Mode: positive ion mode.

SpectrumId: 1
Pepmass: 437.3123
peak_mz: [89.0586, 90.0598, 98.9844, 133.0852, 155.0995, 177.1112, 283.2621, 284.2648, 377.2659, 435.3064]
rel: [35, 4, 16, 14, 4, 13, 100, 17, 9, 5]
No confident match or formula. Elutes at 7.4 min.

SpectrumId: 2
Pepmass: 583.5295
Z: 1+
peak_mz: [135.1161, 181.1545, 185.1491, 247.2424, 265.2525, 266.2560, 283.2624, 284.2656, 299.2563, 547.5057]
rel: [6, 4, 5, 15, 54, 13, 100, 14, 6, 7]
Ion C36H71O5+, likely [M+H]+ of C36H70O5; structure open. Likely class: Fatty Acyls. (p = 0.98). Elutes at 9.5 min.
Fragment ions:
135.1161: C10H15+
247.2424: C18H31+
265.2525: C18H33O+
283.2624: C18H35O2+
299.2563: C18H35O3+
547.5057: C36H67O3+ (2 H2O lost)
Candidates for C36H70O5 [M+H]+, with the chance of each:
12-(12-hydroxyoctadecanoyloxy)octadecanoic acid, CCCCCCC(O)CCCCCCCCCCC(=O)OC(CCCCCC)CCCCCCCCCCC(=O)O (0.13)
12-(7-hydroxyoctadecanoyloxy)octadecanoic acid, CCCCCCCCCCCC(O)CCCCCC(=O)OC(CCCCCC)CCCCCCCCCCC(=O)O (0.06)
something else (0.81)

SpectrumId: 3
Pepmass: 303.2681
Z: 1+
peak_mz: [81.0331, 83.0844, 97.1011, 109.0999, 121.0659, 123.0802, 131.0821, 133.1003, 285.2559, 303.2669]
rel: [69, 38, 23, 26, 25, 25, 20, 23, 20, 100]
Composition C21H35O+; not identified further. (p = 1.00). Elutes at 7.3 min.
Fragment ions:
81.0331: C5H5O+
83.0844: C6H11+
97.1011: C7H13+
109.0999: C8H13+
123.0802: C8H11O+
133.1003: C10H13+
285.2559: C21H33+ (H2O lost)
303.2669: C21H35O+ (precursor)

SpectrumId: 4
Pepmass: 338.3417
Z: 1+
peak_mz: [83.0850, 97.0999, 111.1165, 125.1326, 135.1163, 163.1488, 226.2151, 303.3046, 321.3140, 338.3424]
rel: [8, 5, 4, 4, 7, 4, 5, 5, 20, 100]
Ion C22H44NO+, likely [M+H]+ of C22H43NO; structure open. Likely class: Fatty Acyls. (p = 0.97). Elutes at 8.4 min.
Fragment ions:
83.0850: C6H11+
97.0999: C7H13+
111.1165: C8H15+
125.1326: C9H17+
135.1163: C10H15+
226.2151: C14H28NO+
303.3046: C22H39+ (H2O + NH3 lost)
321.3140: C22H41O+ (NH3 lost)
338.3424: C22H44NO+ (precursor)

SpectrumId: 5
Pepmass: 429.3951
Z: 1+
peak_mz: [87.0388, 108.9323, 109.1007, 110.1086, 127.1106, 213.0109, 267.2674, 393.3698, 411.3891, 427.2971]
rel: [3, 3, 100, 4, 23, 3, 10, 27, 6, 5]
Ion C26H53O4+, likely [M+H]+ of C26H52O4; structure open. Likely class: Fatty Acyls. (p = 0.96). Elutes at 8.4 min.
Fragment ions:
109.1007: C8H13+
127.1106: C8H15O+
267.2674: C18H35O+
393.3698: C26H49O2+ (2 H2O lost)

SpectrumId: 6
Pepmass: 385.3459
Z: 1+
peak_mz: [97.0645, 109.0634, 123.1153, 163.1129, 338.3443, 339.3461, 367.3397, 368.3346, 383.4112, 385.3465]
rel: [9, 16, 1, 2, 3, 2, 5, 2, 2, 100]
Composition C27H45O+; not identified further. (p = 1.00). Elutes at 9.4 min.
Fragment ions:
97.0645: C6H9O+
109.0634: C7H9O+
385.3465: C27H45O+ (precursor)

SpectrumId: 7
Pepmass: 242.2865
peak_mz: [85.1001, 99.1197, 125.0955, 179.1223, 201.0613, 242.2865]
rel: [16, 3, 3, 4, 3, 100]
No annotation. Elutes at 8.4 min.

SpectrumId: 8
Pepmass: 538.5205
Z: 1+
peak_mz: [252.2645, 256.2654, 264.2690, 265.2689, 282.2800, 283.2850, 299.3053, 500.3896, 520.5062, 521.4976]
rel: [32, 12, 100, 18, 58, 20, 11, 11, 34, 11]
Level 3: Cer 18:1;O2/16:0 | C34H67NO3 | [M+H]+. Elutes at 9.9 min.
Fragment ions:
264.2690: C18H34N+
520.5062: C34H66NO2+ (H2O lost)

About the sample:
Organism or sample type: Homo sapiens
Mass spectrometer: maXis
Study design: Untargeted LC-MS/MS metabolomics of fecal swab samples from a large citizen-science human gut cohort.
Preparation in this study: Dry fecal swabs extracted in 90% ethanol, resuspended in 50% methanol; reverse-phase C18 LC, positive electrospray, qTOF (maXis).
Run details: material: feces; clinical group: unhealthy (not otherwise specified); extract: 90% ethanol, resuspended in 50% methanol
Title: AmericanGut3K dataset
Accession: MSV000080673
